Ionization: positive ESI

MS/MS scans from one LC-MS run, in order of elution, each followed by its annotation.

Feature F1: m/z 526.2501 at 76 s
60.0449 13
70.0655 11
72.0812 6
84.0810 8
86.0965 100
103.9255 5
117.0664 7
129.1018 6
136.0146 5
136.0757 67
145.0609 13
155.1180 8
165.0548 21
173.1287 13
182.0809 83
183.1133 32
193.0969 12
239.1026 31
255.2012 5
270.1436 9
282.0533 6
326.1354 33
Ion C23H36N5O9+, likely [M+H]+ of C23H35N5O9; structure open. Class: Polypeptides.
Peak formulas, by exact mass: 60.0449 C2H6NO+; 70.0655 C4H8N+; 72.0812 C4H10N+; 84.0810 C5H10N+; 86.0965 C5H12N+; 117.0664 C4H9N2O2+; 129.1018 C6H13N2O+; 136.0757 C8H10NO+; 145.0609 C5H9N2O3+; 155.1180 C8H15N2O+; 165.0548 C9H9O3+; 173.1287 C8H17N2O2+; 182.0809 C9H12NO3+; 183.1133 C9H15N2O2+; 193.0969 C10H13N2O2+; 239.1026 C11H15N2O4+; 326.1354 C14H20N3O6+
Possible structures for C23H35N5O9 [M+H]+ (probability): 0.21 CC(C)CC(N)C(=O)NC(CO)C(=O)NC(CO)C(=O)NCC(=O)NC(Cc1ccc(O)cc1)C(=O)O (in silico); 0.79 something else

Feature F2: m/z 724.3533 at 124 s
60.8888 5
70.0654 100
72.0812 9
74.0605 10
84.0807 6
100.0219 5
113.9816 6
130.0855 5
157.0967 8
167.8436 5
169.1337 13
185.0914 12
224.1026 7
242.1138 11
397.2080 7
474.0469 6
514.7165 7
Ion C32H50N7O12+, likely [M+H]+ of C32H49N7O12; structure open. Class: Polypeptides.
Peak formulas, by exact mass: 70.0654 C4H8N+; 72.0812 C4H10N+; 74.0605 C3H8NO+; 84.0807 C5H10N+; 113.9816 C3NO4+; 130.0855 C6H12NO2+; 157.0967 C7H13N2O2+; 169.1337 C9H17N2O+; 185.0914 C8H13N2O3+; 224.1026 C10H14N3O3+; 242.1138 C10H16N3O4+
Possible structures for C32H49N7O12 [M+H]+ (probability): 0.13 CC(C)C(N)C(=O)N1CCCC1C(=O)NC(CO)C(=O)NCC(=O)NC(C(=O)NC(C(=O)NC(Cc1ccc(O)cc1)C(=O)O)C(C)O)C(C)O (in silico); 0.87 something else

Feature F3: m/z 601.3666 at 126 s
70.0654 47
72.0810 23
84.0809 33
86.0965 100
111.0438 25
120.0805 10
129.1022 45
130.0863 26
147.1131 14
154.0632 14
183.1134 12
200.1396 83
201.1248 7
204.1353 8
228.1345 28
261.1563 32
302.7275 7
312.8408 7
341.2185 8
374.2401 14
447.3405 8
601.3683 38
Ion C26H49N8O8+, likely [M+H]+ of C26H48N8O8; structure open. Class: Polypeptides.
Peak formulas, by exact mass: 70.0654 C4H8N+; 72.0810 C4H10N+; 84.0809 C5H10N+; 86.0965 C5H12N+; 111.0438 C6H7O2+; 120.0805 C8H10N+; 129.1022 C6H13N2O+; 130.0863 C6H12NO2+; 147.1131 C6H15N2O2+; 154.0632 C8H10O3+•; 183.1134 C9H15N2O2+; 200.1396 C9H18N3O2+; 204.1353 C8H18N3O3+; 228.1345 C10H18N3O3+; 374.2401 C16H32N5O5+; 447.3405 C19H43N8O4+ loss of C7H6O4; 601.3683 precursor

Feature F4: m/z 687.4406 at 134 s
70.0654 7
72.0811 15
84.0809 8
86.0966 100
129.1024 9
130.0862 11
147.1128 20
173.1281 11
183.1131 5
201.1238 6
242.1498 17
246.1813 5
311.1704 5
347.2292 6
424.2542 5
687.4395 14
Ion C31H59N8O9+, likely [M+H]+ of C31H58N8O9; structure open. Class: Carboxylic acids and derivatives.
Peak formulas, by exact mass: 70.0654 C4H8N+; 72.0811 C4H10N+; 84.0809 C5H10N+; 86.0966 C5H12N+; 129.1024 C6H13N2O+; 130.0862 C6H12NO2+; 147.1128 C6H15N2O2+; 173.1281 C8H17N2O2+; 183.1131 C9H15N2O2+; 201.1238 C9H17N2O3+; 242.1498 C11H20N3O3+; 246.1813 C11H24N3O3+; 687.4395 precursor
Possible structures for C31H58N8O9 [M+H]+ (probability): 0.10 CCC(C)C(N)C(=O)NC(CCC(N)=O)C(=O)NC(C(=O)NC(C(=O)NC(C(=O)NC(CCCCN)C(=O)O)C(C)C)C(C)O)C(C)C (in silico); 0.90 something else

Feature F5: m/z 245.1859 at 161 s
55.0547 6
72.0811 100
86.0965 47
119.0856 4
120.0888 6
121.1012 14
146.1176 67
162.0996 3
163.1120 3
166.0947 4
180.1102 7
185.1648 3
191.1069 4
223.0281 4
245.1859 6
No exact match. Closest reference: ValylIsoleucine, CCC(C)C(NC(=O)C(N)C(C)C)C(=O)O ([M+H]+ 231.1703), shifted by +14.0157 (+CH2). That gives C12H24N2O3 ([M+H]+). Treat the relationship as a lead only.
Peak formulas, by exact mass: 55.0547 C4H7+ loss of C8H18N2O3; 72.0811 C4H10N+ loss of C8H15NO3; 86.0965 C5H12N+ loss of C7H13NO3; 146.1176 C7H16NO2+ loss of C5H9NO; 185.1648 C10H21N2O+ loss of C2H4O2; 245.1859 precursor

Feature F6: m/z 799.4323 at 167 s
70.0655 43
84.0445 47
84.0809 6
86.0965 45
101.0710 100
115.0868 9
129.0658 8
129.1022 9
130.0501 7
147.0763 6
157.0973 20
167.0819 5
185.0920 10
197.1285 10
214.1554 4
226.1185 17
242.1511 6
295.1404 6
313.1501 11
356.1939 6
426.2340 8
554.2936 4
Ion C34H59N10O12+, likely [M+H]+ of C34H58N10O12; structure open.
Peak formulas, by exact mass: 70.0655 C4H8N+; 84.0445 C4H6NO+; 84.0809 C5H10N+; 86.0965 C5H12N+; 101.0710 C4H9N2O+; 115.0868 C5H11N2O+; 129.0658 C5H9N2O2+; 129.1022 C6H13N2O+; 130.0501 C5H8NO3+; 147.0763 C5H11N2O3+; 157.0973 C7H13N2O2+; 167.0819 C8H11N2O2+; 185.0920 C8H13N2O3+; 197.1285 C10H17N2O2+; 214.1554 C10H20N3O2+; 226.1185 C10H16N3O3+

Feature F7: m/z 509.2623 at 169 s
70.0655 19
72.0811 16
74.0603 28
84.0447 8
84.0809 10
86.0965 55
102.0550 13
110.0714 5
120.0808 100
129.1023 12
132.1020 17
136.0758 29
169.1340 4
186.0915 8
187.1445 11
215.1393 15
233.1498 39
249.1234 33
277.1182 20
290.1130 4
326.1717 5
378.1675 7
Ion C24H37N4O8+, likely [M+H]+ of C24H36N4O8; structure open.
Peak formulas, by exact mass: 70.0655 C4H8N+; 72.0811 C4H10N+; 74.0603 C3H8NO+; 84.0447 C4H6NO+; 84.0809 C5H10N+; 86.0965 C5H12N+; 102.0550 C4H8NO2+; 110.0714 C5H8N3+; 120.0808 C8H10N+; 129.1023 C6H13N2O+; 132.1020 C6H14NO2+; 136.0758 C8H10NO+; 169.1340 C9H17N2O+; 186.0915 C12H12NO+; 187.1445 C9H19N2O2+; 215.1393 C10H19N2O3+; 233.1498 C10H21N2O4+; 249.1234 C13H17N2O3+; 277.1182 C14H17N2O4+; 290.1130 C14H16N3O4+; 326.1717 C15H24N3O5+ loss of C9H13NO3

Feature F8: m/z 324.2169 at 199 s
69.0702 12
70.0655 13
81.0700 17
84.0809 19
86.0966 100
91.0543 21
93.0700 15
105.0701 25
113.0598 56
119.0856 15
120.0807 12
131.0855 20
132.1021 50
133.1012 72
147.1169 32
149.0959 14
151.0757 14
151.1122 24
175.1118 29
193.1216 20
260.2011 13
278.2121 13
Tentative: JA-L-Ile (C18H29NO4, [M+H]+), CCC=CCC1C(=O)CCC1CC(=O)NC(C(=O)O)C(C)CC, or a close isomer. Compound class: Organic acids and derivatives > Carboxylic acids and derivatives.
Peak formulas, by exact mass: 69.0702 C5H9+; 81.0700 C6H9+; 86.0966 C5H12N+; 91.0543 C7H7+; 93.0700 C7H9+; 105.0701 C8H9+; 119.0856 C9H11+; 131.0855 C10H11+ loss of C8H19NO4; 132.1021 C6H14NO2+ loss of C12H16O2; 133.1012 C10H13+ loss of C8H17NO4; 147.1169 C11H15+ loss of C7H15NO4; 149.0959 C10H13O+ loss of C8H17NO3; 151.1122 C10H15O+ loss of C8H15NO3; 175.1118 C12H15O+ loss of C6H15NO3; 193.1216 C12H17O2+ loss of C6H13NO2; 260.2011 C17H26NO+ loss of CH2O2 + H2O; 278.2121 C17H28NO2+ loss of CH2O2

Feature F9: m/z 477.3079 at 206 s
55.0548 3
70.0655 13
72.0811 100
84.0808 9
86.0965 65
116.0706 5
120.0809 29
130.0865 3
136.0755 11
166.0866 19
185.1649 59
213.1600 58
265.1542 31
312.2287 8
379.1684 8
Ion C25H41N4O5+, likely [M+H]+ of C25H40N4O5; structure open. Class: Polypeptides.
Peak formulas, by exact mass: 70.0655 C4H8N+; 72.0811 C4H10N+; 84.0808 C5H10N+; 86.0965 C5H12N+; 116.0706 C5H10NO2+; 120.0809 C8H10N+; 136.0755 C8H10NO+; 166.0866 C9H12NO2+; 185.1649 C10H21N2O+; 213.1600 C11H21N2O2+; 265.1542 C14H21N2O3+; 312.2287 C16H30N3O3+ loss of C9H11NO2
Possible structures for C25H40N4O5 [M+H]+ (probability): 0.19 CCC(C)C(N)C(=O)NC(C(=O)NC(C(=O)NC(Cc1ccccc1)C(=O)O)C(C)C)C(C)C (in silico); 0.03 CC(C)CC(N)C(=O)NC(C(=O)NC(C(=O)NC(Cc1ccccc1)C(=O)O)C(C)C)C(C)C (in silico); 0.78 something else

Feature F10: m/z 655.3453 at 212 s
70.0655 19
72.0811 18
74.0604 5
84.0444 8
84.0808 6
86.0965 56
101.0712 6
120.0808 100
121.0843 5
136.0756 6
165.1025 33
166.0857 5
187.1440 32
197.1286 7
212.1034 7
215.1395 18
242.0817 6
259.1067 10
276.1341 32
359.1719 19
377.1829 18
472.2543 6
Ion C33H47N6O8+, likely [M+H]+ of C33H46N6O8; structure open. Class: Carboxylic acids and derivatives.
Peak formulas, by exact mass: 70.0655 C4H8N+; 72.0811 C4H10N+; 74.0604 C3H8NO+; 84.0444 C4H6NO+; 84.0808 C5H10N+; 86.0965 C5H12N+; 101.0712 C4H9N2O+; 120.0808 C8H10N+; 136.0756 C8H10NO+; 165.1025 C9H13N2O+; 166.0857 C9H12NO2+; 187.1440 C9H19N2O2+; 197.1286 C10H17N2O2+; 212.1034 C9H14N3O3+; 215.1395 C10H19N2O3+; 242.0817 C14H12NO3+; 276.1341 C14H18N3O3+; 377.1829 C18H25N4O5+; 472.2543 C24H34N5O5+ loss of C9H13NO3

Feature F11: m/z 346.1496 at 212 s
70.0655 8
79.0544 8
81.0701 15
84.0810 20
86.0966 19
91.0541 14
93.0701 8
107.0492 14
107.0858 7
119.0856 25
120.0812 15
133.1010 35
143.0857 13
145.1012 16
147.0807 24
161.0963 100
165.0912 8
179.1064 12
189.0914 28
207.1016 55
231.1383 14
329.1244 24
The ion is C15H24NO8+.
Peak formulas, by exact mass: 79.0544 C6H7+; 81.0701 C6H9+; 91.0541 C7H7+; 93.0701 C7H9+; 107.0492 C7H7O+; 107.0858 C8H11+; 119.0856 C9H11+; 133.1010 C10H13+; 143.0857 C11H11+; 145.1012 C11H13+; 147.0807 C10H11O+ loss of C5H13NO7; 161.0963 C11H13O+ loss of C4H11NO7; 165.0912 C10H13O2+ loss of C5H11NO6; 179.1064 C11H15O2+ loss of C4H9NO6; 189.0914 C12H13O2+ loss of C3H11NO6; 207.1016 C12H15O3+ loss of C3H9NO5; 329.1244 C15H21O8+ loss of NH3

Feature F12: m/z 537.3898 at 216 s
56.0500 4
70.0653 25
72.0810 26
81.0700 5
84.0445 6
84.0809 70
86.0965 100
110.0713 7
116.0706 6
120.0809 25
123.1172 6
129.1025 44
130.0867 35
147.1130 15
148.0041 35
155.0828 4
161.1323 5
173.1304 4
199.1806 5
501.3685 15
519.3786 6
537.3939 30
Ion C30H53N2O6+, likely [M+H]+ of C30H52N2O6; structure open.
Peak formulas, by exact mass: 56.0500 C3H6N+; 70.0653 C4H8N+; 72.0810 C4H10N+; 81.0700 C6H9+; 84.0445 C4H6NO+; 84.0809 C5H10N+; 86.0965 C5H12N+; 116.0706 C5H10NO2+; 120.0809 C8H10N+; 123.1172 C9H15+; 129.1025 C6H13N2O+; 130.0867 C6H12NO2+; 147.1130 C6H15N2O2+; 161.1323 C12H17+; 199.1806 C11H23N2O+; 501.3685 C30H49N2O4+ loss of 2 H2O; 519.3786 C30H51N2O5+ loss of H2O; 537.3939 precursor

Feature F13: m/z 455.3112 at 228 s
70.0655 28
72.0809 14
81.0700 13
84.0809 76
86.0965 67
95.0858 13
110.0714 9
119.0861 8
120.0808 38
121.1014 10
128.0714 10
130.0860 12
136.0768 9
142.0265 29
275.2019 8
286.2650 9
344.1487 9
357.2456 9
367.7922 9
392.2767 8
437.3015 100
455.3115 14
Formula only (level 4): C24H42N2O6, [M+H]+.
Peak formulas, by exact mass: 70.0655 C4H8N+; 72.0809 C4H10N+; 81.0700 C6H9+; 84.0809 C5H10N+; 86.0965 C5H12N+; 95.0858 C7H11+; 119.0861 C9H11+; 120.0808 C8H10N+; 121.1014 C9H13+; 128.0714 C6H10NO2+; 130.0860 C6H12NO2+; 142.0265 C6H6O4+•; 275.2019 C18H27O2+ loss of C6H16N2O4; 437.3015 C24H41N2O5+ loss of H2O; 455.3115 precursor

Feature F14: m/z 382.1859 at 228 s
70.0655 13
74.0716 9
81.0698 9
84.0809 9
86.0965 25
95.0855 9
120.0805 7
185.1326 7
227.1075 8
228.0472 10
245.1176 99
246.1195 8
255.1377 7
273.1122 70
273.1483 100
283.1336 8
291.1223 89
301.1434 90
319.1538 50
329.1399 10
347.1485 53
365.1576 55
The ion is C19H28NO7+.
Peak formulas, by exact mass: 81.0698 C6H9+; 95.0855 C7H11+; 185.1326 C14H17+ loss of C5H11NO7; 245.1176 C15H17O3+ loss of C4H11NO4; 255.1377 C17H19O2+ loss of C2H9NO5; 273.1122 C16H17O4+ loss of C3H11NO3; 273.1483 C17H21O3+ loss of C2H7NO4; 283.1336 C18H19O3+ loss of CH9NO4; 291.1223 C16H19O5+ loss of C3H9NO2; 301.1434 C18H21O4+ loss of CH7NO3; 319.1538 C18H23O5+ loss of CH5NO2; 329.1399 C19H21O5+ loss of 2 H2O + NH3; 347.1485 C19H23O6+ loss of H2O + NH3

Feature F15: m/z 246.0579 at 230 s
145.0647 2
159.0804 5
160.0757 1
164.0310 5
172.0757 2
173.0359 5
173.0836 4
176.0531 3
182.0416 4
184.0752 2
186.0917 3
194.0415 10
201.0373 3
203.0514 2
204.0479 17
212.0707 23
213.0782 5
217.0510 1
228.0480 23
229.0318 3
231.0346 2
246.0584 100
Ion C13H12NO2S+, likely [M+H]+ of C13H11NO2S; structure open.
Peak formulas, by exact mass: 145.0647 C10H9O+ loss of C3H3NOS; 159.0804 C11H11O+ loss of C2HNOS; 160.0757 C10H10NO+ loss of C3H2OS; 172.0757 C11H10NO+ loss of C2H2OS; 173.0836 C11H11NO+•; 176.0531 C10H10NS+ loss of C3H2O2; 184.0752 C12H10NO+ loss of CH2OS; 186.0917 C12H12NO+ loss of COS; 201.0373 C12H9OS+ loss of CH3NO; 204.0479 C11H10NOS+ loss of C2H2O; 212.0707 C13H10NO2+ loss of H2S; 213.0782 C13H11NO2+•; 228.0480 C13H10NOS+ loss of H2O; 229.0318 C13H9O2S+ loss of NH3; 246.0584 precursor

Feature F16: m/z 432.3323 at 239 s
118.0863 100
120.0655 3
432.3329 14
Precursor ion composition C23H46NO6+; no structure assigned.
Peak formulas, by exact mass: 118.0863 C5H12NO2+; 432.3329 precursor

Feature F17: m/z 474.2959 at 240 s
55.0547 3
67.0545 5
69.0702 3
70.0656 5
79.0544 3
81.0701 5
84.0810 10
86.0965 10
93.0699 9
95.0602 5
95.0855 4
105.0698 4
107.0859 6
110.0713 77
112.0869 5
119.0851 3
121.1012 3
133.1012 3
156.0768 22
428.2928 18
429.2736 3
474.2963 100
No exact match. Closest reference: a known compound, CC(CCC(=O)O)C1CCC2C3C(O)CC4CC(NC(Cc5cnc[nH]5)C(=O)O)CCC4(C)C3CCC12C ([M+H]+ 530.3588), shifted by -56.0626 (-C4H8). So [M+H]+ of C26H39N3O5. The link is tentative.
Peak formulas, by exact mass: 67.0545 C5H7+; 79.0544 C6H7+; 81.0701 C6H9+; 93.0699 C7H9+; 95.0602 C5H7N2+; 95.0855 C7H11+; 105.0698 C8H9+; 107.0859 C8H11+; 110.0713 C5H8N3+; 112.0869 C5H10N3+; 119.0851 C9H11+; 121.1012 C9H13+; 133.1012 C10H13+; 156.0768 C6H10N3O2+; 428.2928 C25H38N3O3+ loss of CH2O2; 474.2963 precursor

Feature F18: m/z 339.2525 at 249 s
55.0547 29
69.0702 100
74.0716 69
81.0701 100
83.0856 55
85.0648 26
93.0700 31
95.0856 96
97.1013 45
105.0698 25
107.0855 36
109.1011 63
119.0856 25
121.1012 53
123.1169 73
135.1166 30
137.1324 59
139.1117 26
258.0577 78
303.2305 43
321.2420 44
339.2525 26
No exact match. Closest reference: FA 18:1;O2 ([M+H-H2O]+ 297.2424), shifted by +42.0106 (+C2H2O). That gives C20H35O4+. The formula is firmer than the structure.
Peak formulas, by exact mass: 55.0547 C4H7+; 69.0702 C5H9+; 81.0701 C6H9+; 83.0856 C6H11+; 85.0648 C5H9O+; 93.0700 C7H9+; 95.0856 C7H11+; 97.1013 C7H13+; 105.0698 C8H9+; 107.0855 C8H11+; 109.1011 C8H13+; 119.0856 C9H11+; 121.1012 C9H13+; 123.1169 C9H15+; 135.1166 C10H15+; 137.1324 C10H17+; 139.1117 C9H15O+; 321.2420 C20H33O3+ loss of H2O; 339.2525 precursor

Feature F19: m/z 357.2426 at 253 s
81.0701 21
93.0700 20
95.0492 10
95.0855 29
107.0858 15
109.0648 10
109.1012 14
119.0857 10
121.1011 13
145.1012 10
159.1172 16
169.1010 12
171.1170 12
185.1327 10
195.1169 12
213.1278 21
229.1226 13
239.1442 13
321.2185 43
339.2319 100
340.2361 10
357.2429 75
The ion is C23H33O3+. Class: Steroids and steroid derivatives.
Peak formulas, by exact mass: 81.0701 C6H9+; 93.0700 C7H9+; 95.0492 C6H7O+; 95.0855 C7H11+; 107.0858 C8H11+; 109.0648 C7H9O+; 109.1012 C8H13+; 119.0857 C9H11+; 121.1011 C9H13+; 145.1012 C11H13+; 159.1172 C12H15+ loss of C11H18O3; 169.1010 C13H13+ loss of C10H20O3; 171.1170 C13H15+ loss of C10H18O3; 185.1327 C14H17+ loss of C9H16O3; 195.1169 C15H15+ loss of C8H18O3; 213.1278 C15H17O+ loss of C8H16O2; 229.1226 C15H17O2+ loss of C8H16O; 239.1442 C17H19O+ loss of C6H14O2; 339.2319 C23H31O2+ loss of H2O; 357.2429 precursor

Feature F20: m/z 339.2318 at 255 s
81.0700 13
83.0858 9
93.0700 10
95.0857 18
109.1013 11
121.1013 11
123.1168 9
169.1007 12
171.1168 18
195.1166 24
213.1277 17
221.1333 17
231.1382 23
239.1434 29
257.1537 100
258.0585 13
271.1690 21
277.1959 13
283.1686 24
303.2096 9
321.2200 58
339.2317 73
The ion is C23H31O2+. Possibly an in-source product of F19.
Peak formulas, by exact mass: 81.0700 C6H9+; 83.0858 C6H11+; 93.0700 C7H9+; 95.0857 C7H11+; 109.1013 C8H13+; 121.1013 C9H13+; 123.1168 C9H15+; 169.1007 C13H13+ loss of C10H18O2; 171.1168 C13H15+ loss of C10H16O2; 195.1166 C15H15+ loss of C8H16O2; 213.1277 C15H17O+ loss of C8H14O; 221.1333 C17H17+ loss of C6H14O2; 231.1382 C15H19O2+ loss of C8H12; 239.1434 C17H19O+ loss of C6H12O; 257.1537 C17H21O2+ loss of C6H10; 271.1690 C18H23O2+ loss of C5H8; 277.1959 C21H25+ loss of C2H6O2; 283.1686 C19H23O2+ loss of C4H8; 303.2096 C23H27+ loss of 2 H2O; 321.2200 C23H29O+ loss of H2O; 339.2317 precursor

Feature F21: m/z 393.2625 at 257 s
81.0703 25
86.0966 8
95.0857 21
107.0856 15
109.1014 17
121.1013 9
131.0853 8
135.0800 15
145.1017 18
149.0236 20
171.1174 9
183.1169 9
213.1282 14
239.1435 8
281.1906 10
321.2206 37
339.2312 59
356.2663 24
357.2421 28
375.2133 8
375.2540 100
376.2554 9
The ion is C23H37O5+.
Peak formulas, by exact mass: 81.0703 C6H9+; 95.0857 C7H11+; 107.0856 C8H11+; 109.1014 C8H13+; 121.1013 C9H13+; 131.0853 C10H11+; 135.0800 C9H11O+; 145.1017 C11H13+; 149.0236 C8H5O3+; 171.1174 C13H15+; 183.1169 C14H15+; 213.1282 C15H17O+ loss of C8H20O4; 281.1906 C20H25O+ loss of C3H12O4; 321.2206 C23H29O+ loss of H8O4; 339.2312 C23H31O2+ loss of 3 H2O; 357.2421 C23H33O3+ loss of 2 H2O; 375.2540 C23H35O4+ loss of H2O

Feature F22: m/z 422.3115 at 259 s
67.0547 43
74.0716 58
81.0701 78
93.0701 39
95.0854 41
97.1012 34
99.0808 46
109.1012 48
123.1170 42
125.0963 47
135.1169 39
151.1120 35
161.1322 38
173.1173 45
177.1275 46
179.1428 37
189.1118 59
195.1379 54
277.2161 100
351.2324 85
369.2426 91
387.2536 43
The ion is C21H44NO7+. Class: Fatty Acyls.
Peak formulas, by exact mass: 67.0547 C5H7+; 81.0701 C6H9+; 93.0701 C7H9+; 95.0854 C7H11+; 97.1012 C7H13+; 99.0808 C6H11O+; 109.1012 C8H13+; 123.1170 C9H15+; 125.0963 C8H13O+; 135.1169 C10H15+; 151.1120 C10H15O+; 161.1322 C12H17+; 173.1173 C9H17O3+; 177.1275 C12H17O+; 179.1428 C12H19O+; 189.1118 C9H17O4+; 195.1379 C12H19O2+; 277.2161 C18H29O2+ loss of C3H15NO5

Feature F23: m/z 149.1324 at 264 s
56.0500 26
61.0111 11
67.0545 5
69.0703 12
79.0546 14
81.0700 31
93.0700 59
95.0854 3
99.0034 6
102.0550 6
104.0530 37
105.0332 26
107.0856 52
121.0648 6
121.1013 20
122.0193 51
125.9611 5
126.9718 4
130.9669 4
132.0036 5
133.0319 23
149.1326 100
The ion is C11H17+.
Peak formulas, by exact mass: 67.0545 C5H7+ loss of C6H10; 69.0703 C5H9+ loss of C6H8; 79.0546 C6H7+ loss of C5H10; 81.0700 C6H9+ loss of C5H8; 93.0700 C7H9+ loss of C4H8; 95.0854 C7H11+ loss of C4H6; 107.0856 C8H11+ loss of C3H6; 121.1013 C9H13+ loss of C2H4; 149.1326 precursor

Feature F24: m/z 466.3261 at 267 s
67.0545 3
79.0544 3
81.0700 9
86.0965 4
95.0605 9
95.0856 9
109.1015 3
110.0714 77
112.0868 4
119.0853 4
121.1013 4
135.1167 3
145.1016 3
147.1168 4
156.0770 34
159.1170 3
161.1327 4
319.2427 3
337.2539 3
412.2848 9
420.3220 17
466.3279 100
The ion is C25H44N3O5+.
Peak formulas, by exact mass: 81.0700 C6H9+; 86.0965 C5H12N+; 95.0605 C5H7N2+; 95.0856 C7H11+; 109.1015 C8H13+; 110.0714 C5H8N3+; 112.0868 C5H10N3+; 119.0853 C9H11+; 121.1013 C9H13+; 147.1168 C11H15+; 156.0770 C6H10N3O2+; 161.1327 C12H17+; 420.3220 C24H42N3O3+ loss of CH2O2; 466.3279 precursor

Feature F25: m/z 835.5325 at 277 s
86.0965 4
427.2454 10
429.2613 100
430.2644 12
The ion is C48H76NaO10+. Class: Steroids and steroid derivatives.
Peak formulas, by exact mass: 427.2454 C24H36NaO5+; 429.2613 C24H38NaO5+
